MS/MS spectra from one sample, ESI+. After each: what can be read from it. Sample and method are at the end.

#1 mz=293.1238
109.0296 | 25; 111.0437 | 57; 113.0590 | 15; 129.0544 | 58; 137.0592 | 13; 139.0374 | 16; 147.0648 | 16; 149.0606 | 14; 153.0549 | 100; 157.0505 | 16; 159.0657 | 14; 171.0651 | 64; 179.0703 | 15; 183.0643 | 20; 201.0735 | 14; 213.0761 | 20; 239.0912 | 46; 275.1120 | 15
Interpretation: The ion is C12H21O8+. (p = 0.97). RT 3.5 min.

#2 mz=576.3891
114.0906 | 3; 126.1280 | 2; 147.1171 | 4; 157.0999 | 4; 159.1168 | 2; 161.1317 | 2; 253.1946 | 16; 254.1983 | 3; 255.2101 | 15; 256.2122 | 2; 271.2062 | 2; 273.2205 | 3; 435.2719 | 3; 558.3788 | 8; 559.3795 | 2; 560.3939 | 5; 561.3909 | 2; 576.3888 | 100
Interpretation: The ion is C33H54NO7+. Class: Steroids and steroid derivatives. (p = 0.97). RT 3.6 min.

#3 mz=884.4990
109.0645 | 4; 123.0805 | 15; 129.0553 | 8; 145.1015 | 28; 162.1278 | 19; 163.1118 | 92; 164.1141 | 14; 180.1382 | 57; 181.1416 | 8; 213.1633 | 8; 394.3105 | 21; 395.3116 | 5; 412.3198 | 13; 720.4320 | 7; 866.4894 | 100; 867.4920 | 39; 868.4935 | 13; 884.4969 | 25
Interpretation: Ion C45H74NO16+, likely [M+H]+ of C45H73NO16; structure open. Class: Steroids and steroid derivatives. (p = 0.94). RT 3.3 min.

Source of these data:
Sample origin: Solanum umbelliferum
Mass spectrometer: maXis
Study design: Untargeted LC-MS/MS metabolomics of dissected aerial tissues (leaf, stem, flower, fruit, petiole) of tomato, pepper and Bluewitch nightshade plants, to map metabolite distribution across plant parts for 3D imaging. Tissue types are compared within each species.
Material: flower
Method: maXis QTOF, C18, positive mode
Dataset: 3D Nightshade MaXis
MassIVE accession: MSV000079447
